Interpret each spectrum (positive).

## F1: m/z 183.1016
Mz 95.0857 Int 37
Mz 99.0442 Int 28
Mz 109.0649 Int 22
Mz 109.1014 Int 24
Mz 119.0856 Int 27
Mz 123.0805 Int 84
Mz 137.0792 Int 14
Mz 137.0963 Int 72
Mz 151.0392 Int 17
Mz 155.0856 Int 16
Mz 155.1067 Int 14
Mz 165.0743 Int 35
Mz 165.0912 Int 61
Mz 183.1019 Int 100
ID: The ion is C10H15O3+. Estimated probability 1.00. tR 13.3 min.
Peak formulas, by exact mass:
- 95.0857 = C7H11+ (C3H4O3 lost)
- 99.0442 = C5H7O2+ (C5H8O lost)
- 109.0649 = C7H9O+ (C3H6O2 lost)
- 109.1014 = C8H13+ (C2H2O3 lost)
- 119.0856 = C9H11+ (CH2O2 + H2O lost)
- 123.0805 = C8H11O+ (C2H4O2 lost)
- 137.0963 = C9H13O+ (CH2O2 lost)
- 155.1067 = C9H15O2+ (CO lost)
- 165.0912 = C10H13O2+ (H2O lost)
- 183.1019 = precursor

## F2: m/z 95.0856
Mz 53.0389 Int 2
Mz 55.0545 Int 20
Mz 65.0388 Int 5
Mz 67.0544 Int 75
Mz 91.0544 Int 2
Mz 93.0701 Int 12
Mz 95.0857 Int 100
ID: The ion is C7H11+. Estimated probability 1.00. tR 13.3 min.
Peak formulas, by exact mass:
- 55.0545 = C4H7+ (C3H4 lost)
- 65.0388 = C5H5+ (C2H6 lost)
- 67.0544 = C5H7+ (C2H4 lost)
- 95.0857 = precursor

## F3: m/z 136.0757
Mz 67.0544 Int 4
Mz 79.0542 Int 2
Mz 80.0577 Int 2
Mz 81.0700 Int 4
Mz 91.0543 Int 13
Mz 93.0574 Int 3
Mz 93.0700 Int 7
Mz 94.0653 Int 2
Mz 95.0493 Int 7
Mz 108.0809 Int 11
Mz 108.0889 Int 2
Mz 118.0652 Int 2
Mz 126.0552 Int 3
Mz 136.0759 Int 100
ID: The ion is C8H10NO+. Estimated probability 1.00. tR 13.2 min.
Peak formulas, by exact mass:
- 67.0544 = C5H7+ (C3H3NO lost)
- 79.0542 = C6H7+ (C2H3NO lost)
- 81.0700 = C6H9+ (C2HNO lost)
- 91.0543 = C7H7+ (CH3NO lost)
- 93.0700 = C7H9+ (HNCO lost)
- 94.0653 = C6H8N+ (C2H2O lost)
- 95.0493 = C6H7O+ (C2H3N lost)
- 108.0809 = C7H10N+ (CO lost)
- 118.0652 = C8H8N+ (H2O lost)
- 136.0759 = precursor

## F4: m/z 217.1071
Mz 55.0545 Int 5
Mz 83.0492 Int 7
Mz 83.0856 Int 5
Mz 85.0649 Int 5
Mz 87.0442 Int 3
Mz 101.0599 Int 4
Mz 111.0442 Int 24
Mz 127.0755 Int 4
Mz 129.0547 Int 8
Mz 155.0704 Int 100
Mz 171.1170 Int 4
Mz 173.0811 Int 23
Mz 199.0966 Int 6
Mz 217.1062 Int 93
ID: The ion is C10H17O5+. Estimated probability 0.99. tR 13.2 min.
Peak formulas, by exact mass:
- 55.0545 = C4H7+ (C6H10O5 lost)
- 83.0492 = C5H7O+ (C5H10O4 lost)
- 83.0856 = C6H11+ (C4H6O5 lost)
- 85.0649 = C5H9O+ (C5H8O4 lost)
- 111.0442 = C6H7O2+ (C4H10O3 lost)
- 127.0755 = C7H11O2+ (C3H6O3 lost)
- 129.0547 = C6H9O3+ (C4H8O2 lost)
- 155.0704 = C8H11O3+ (C2H6O2 lost)
- 173.0811 = C8H13O4+ (C2H4O lost)
- 199.0966 = C10H15O4+ (H2O lost)
- 217.1062 = precursor

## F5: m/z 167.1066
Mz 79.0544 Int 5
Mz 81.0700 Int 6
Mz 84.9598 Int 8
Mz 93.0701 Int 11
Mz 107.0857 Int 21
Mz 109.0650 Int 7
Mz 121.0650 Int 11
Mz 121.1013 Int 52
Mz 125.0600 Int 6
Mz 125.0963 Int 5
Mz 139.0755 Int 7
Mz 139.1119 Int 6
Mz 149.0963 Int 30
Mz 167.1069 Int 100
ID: The ion is C10H15O2+. Estimated probability 1.00. tR 13.4 min.
Peak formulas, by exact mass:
- 79.0544 = C6H7+ (C4H8O2 lost)
- 81.0700 = C6H9+ (C4H6O2 lost)
- 93.0701 = C7H9+ (C3H6O2 lost)
- 107.0857 = C8H11+ (C2H4O2 lost)
- 109.0650 = C7H9O+ (C3H6O lost)
- 121.0650 = C8H9O+ (C2H6O lost)
- 121.1013 = C9H13+ (CH2O2 lost)
- 125.0600 = C7H9O2+ (C3H6 lost)
- 125.0963 = C8H13O+ (C2H2O lost)
- 139.0755 = C8H11O2+ (C2H4 lost)
- 139.1119 = C9H15O+ (CO lost)
- 149.0963 = C10H13O+ (H2O lost)
- 167.1069 = precursor

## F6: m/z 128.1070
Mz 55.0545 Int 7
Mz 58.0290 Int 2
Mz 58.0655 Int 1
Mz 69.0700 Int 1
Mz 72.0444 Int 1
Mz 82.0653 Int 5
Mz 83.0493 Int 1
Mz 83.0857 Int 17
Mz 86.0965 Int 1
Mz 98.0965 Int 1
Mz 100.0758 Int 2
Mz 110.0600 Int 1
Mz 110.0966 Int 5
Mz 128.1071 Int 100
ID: The ion is C7H14NO+. Estimated probability 1.00. tR 13.4 min.
Peak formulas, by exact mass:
- 55.0545 = C4H7+ (C3H7NO lost)
- 58.0290 = C2H4NO+ (C5H10 lost)
- 58.0655 = C3H8N+ (C4H6O lost)
- 69.0700 = C5H9+ (C2H5NO lost)
- 72.0444 = C3H6NO+ (C4H8 lost)
- 82.0653 = C5H8N+ (C2H6O lost)
- 83.0493 = C5H7O+ (C2H7N lost)
- 83.0857 = C6H11+ (CH3NO lost)
- 86.0965 = C5H12N+ (C2H2O lost)
- 98.0965 = C6H12N+ (CH2O lost)
- 100.0758 = C5H10NO+ (C2H4 lost)
- 110.0966 = C7H12N+ (H2O lost)
- 128.1071 = precursor

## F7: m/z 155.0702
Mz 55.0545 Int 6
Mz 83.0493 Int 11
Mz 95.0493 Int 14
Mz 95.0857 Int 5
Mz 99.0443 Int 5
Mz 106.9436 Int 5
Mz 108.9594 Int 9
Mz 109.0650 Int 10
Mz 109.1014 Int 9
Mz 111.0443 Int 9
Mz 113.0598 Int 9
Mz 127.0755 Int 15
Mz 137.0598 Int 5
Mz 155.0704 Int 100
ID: The ion is C8H11O3+. May be an in-source fragment. Estimated probability 0.99. tR 13.3 min.
Peak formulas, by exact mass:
- 55.0545 = C4H7+ (C4H4O3 lost)
- 83.0493 = C5H7O+ (C3H4O2 lost)
- 95.0493 = C6H7O+ (C2H4O2 lost)
- 99.0443 = C5H7O2+ (C3H4O lost)
- 109.0650 = C7H9O+ (CH2O2 lost)
- 111.0443 = C6H7O2+ (C2H4O lost)
- 113.0598 = C6H9O2+ (C2H2O lost)
- 127.0755 = C7H11O2+ (CO lost)
- 137.0598 = C8H9O2+ (H2O lost)
- 155.0704 = precursor

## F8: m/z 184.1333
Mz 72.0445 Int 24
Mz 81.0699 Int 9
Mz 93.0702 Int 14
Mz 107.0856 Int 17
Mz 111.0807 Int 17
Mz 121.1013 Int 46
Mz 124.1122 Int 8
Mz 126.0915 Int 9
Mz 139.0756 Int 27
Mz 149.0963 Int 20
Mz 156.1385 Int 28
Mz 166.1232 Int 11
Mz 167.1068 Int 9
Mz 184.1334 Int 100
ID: The ion is C10H18NO2+. Estimated probability 0.98. tR 13.4 min.
Peak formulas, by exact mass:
- 72.0445 = C3H6NO+ (C7H12O lost)
- 81.0699 = C6H9+ (C4H9NO2 lost)
- 93.0702 = C7H9+ (C3H9NO2 lost)
- 107.0856 = C8H11+ (C2H7NO2 lost)
- 111.0807 = C7H11O+ (C3H7NO lost)
- 121.1013 = C9H13+ (CH5NO2 lost)
- 124.1122 = C8H14N+ (C2H4O2 lost)
- 126.0915 = C7H12NO+ (C3H6O lost)
- 139.0756 = C8H11O2+ (C2H7N lost)
- 149.0963 = C10H13O+ (H2O + NH3 lost)
- 156.1385 = C9H18NO+ (CO lost)
- 166.1232 = C10H16NO+ (H2O lost)
- 167.1068 = C10H15O2+ (NH3 lost)
- 184.1334 = precursor

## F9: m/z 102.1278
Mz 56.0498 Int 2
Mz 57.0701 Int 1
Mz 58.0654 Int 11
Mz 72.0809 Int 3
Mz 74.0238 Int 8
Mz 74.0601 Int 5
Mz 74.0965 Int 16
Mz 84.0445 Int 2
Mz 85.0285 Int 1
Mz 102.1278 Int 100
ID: Ion C6H16N+, likely [M+H]+ of C6H15N; structure open. Class: Organonitrogen compounds. Estimated probability 0.98. tR 13.4 min.
Ranked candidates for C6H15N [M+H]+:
- Triethylamine, CCN(CC)CC (0.57)
- hexylamine, CCCCCCN (0.04)
- none of these (0.39)
Peak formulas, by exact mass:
- 57.0701 = C4H9+ (C2H7N lost)
- 58.0654 = C3H8N+ (C3H8 lost)
- 72.0809 = C4H10N+ (C2H6 lost)
- 74.0965 = C4H12N+ (C2H4 lost)
- 102.1278 = precursor

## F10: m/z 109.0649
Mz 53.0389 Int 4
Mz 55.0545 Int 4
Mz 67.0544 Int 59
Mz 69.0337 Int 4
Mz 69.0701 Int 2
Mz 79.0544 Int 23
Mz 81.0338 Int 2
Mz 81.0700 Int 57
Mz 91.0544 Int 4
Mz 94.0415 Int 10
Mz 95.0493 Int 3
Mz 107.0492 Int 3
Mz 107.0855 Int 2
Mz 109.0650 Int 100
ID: The ion is C7H9O+. Estimated probability 1.00. tR 13.4 min.
Peak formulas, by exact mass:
- 53.0389 = C4H5+ (C3H4O lost)
- 55.0545 = C4H7+ (C3H2O lost)
- 67.0544 = C5H7+ (C2H2O lost)
- 69.0337 = C4H5O+ (C3H4 lost)
- 79.0544 = C6H7+ (CH2O lost)
- 81.0700 = C6H9+ (CO lost)
- 91.0544 = C7H7+ (H2O lost)
- 94.0415 = C6H6O+•
- 95.0493 = C6H7O+ (CH2 lost)
- 109.0650 = precursor

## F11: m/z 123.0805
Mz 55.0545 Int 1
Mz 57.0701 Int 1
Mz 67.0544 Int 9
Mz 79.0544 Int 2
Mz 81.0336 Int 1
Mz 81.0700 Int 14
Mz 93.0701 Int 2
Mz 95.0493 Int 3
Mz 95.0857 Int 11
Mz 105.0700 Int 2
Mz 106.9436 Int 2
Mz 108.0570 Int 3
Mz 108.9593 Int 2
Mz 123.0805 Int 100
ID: The ion is C8H11O+. Class: Phenols. Estimated probability 1.00. tR 13.3 min.
Peak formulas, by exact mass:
- 55.0545 = C4H7+ (C4H4O lost)
- 57.0701 = C4H9+ (C4H2O lost)
- 67.0544 = C5H7+ (C3H4O lost)
- 79.0544 = C6H7+ (C2H4O lost)
- 81.0336 = C5H5O+ (C3H6 lost)
- 81.0700 = C6H9+ (C2H2O lost)
- 93.0701 = C7H9+ (CH2O lost)
- 95.0493 = C6H7O+ (C2H4 lost)
- 95.0857 = C7H11+ (CO lost)
- 105.0700 = C8H9+ (H2O lost)
- 108.0570 = C7H8O+•
- 123.0805 = precursor

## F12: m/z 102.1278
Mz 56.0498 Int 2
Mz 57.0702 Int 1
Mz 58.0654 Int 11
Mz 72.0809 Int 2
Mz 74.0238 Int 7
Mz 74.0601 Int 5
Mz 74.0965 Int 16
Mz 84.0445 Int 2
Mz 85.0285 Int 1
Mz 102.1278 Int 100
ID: Ion C6H16N+, likely [M+H]+ of C6H15N; structure open. Class: Organonitrogen compounds. Estimated probability 0.98. tR 13.3 min.
Ranked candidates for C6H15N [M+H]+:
- Triethylamine, CCN(CC)CC (0.57)
- hexylamine, CCCCCCN (0.04)
- none of these (0.39)
Peak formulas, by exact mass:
- 57.0702 = C4H9+ (C2H7N lost)
- 58.0654 = C3H8N+ (C3H8 lost)
- 72.0809 = C4H10N+ (C2H6 lost)
- 74.0965 = C4H12N+ (C2H4 lost)
- 102.1278 = precursor

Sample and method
Acquired on: Q Exactive HF
Sample: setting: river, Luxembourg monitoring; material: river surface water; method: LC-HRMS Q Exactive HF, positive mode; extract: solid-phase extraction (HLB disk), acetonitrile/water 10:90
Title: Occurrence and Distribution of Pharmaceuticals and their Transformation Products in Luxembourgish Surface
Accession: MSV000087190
